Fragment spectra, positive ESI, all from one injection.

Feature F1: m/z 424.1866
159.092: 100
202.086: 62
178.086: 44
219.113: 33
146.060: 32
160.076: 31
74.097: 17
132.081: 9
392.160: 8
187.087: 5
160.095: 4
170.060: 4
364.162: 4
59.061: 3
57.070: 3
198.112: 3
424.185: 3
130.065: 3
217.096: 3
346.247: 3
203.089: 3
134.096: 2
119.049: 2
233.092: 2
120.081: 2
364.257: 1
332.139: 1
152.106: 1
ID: Ion C23H26N3O5+, likely [M+H]+ of C23H25N3O5; structure open. (p = 1.00). RT 1.9 min.
Structure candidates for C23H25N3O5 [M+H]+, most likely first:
- COC(=O)NC(Cc1ccccc1)C(=O)NC(Cc1c[nH]c2ccccc12)C(=O)OC (in silico), p=0.18
- not listed, p=0.82
Assigned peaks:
- 424.185: C23H26N3O5+ precursor
- 202.086: C12H12NO2+
- 187.087: C11H11N2O+
- 178.086: C10H12NO2+
- 160.076: C10H10NO+
- 159.092: C10H11N2+
- 146.060: C9H8NO+
- 132.081: C9H10N+
- 74.097: C4H12N+

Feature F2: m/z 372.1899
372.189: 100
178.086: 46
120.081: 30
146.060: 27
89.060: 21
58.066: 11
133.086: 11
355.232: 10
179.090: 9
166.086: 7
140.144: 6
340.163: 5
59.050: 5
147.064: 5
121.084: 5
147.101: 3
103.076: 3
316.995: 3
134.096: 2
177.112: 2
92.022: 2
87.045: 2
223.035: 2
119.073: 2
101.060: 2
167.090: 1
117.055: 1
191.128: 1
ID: The ion is C18H27N3NaO4+. This ion alone may not settle the call. (p = 0.92). RT 1.8 min.
Assigned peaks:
- 372.189: C18H27N3NaO4+ precursor
- 340.163: C17H23N3NaO3+ (loss of CH4O)
- 178.086: C10H12NO2+
- 166.086: C9H12NO2+
- 146.060: C9H8NO+
- 140.144: C9H18N+
- 134.096: C9H12N+
- 120.081: C8H10N+
- 103.076: C5H11O2+
- 87.045: C4H7O2+
- 59.050: C3H7O+
- 58.066: C3H8N+

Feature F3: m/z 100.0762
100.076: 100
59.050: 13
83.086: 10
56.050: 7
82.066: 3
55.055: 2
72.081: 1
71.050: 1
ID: The ion is C5H10NO+. (p = 1.00). RT 1.9 min.
Assigned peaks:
- 100.076: C5H10NO+ precursor
- 82.066: C5H8N+ (loss of H2O)
- 72.081: C4H10N+ (loss of CO)
- 71.050: C4H7O+ (loss of CH3N)
- 59.050: C3H7O+ (loss of C2H3N)
- 56.050: C3H6N+ (loss of C2H4O)
- 55.055: C4H7+ (loss of CH3NO)

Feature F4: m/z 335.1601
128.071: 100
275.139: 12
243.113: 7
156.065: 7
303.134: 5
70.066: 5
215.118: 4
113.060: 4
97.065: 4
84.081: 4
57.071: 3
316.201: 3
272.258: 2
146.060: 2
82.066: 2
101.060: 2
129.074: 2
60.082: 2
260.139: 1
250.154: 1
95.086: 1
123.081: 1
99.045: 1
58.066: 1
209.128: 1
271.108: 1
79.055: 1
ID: Ion C17H23N2O5+, likely [M+H]+ of C17H22N2O5; structure open. Class: Carboxylic acids and derivatives. (p = 0.97). RT 1.9 min.
Structure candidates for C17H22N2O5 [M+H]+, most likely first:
- COC(=O)C(Cc1ccccc1)NC(=O)N1CCCC1C(=O)OC, p=0.32
- not listed, p=0.68
Assigned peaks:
- 215.118: C13H15N2O+
- 156.065: C7H10NO3+
- 128.071: C6H10NO2+
- 70.066: C4H8N+

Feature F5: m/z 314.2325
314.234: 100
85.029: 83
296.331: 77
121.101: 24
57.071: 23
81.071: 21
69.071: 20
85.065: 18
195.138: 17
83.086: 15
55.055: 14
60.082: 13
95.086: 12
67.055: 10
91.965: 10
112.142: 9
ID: The ion is C17H32NO4+. (p = 0.94). RT 2.3 min.
Assigned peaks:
- 314.234: C17H32NO4+ precursor
- 121.101: C9H13+
- 95.086: C7H11+
- 85.065: C5H9O+
- 85.029: C4H5O2+
- 83.086: C6H11+
- 81.071: C6H9+
- 69.071: C5H9+
- 67.055: C5H7+
- 60.082: C3H10N+
- 57.071: C4H9+
- 55.055: C4H7+

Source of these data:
Organism: Homo sapiens
Mass spectrometer: Q-Exactive MS
Study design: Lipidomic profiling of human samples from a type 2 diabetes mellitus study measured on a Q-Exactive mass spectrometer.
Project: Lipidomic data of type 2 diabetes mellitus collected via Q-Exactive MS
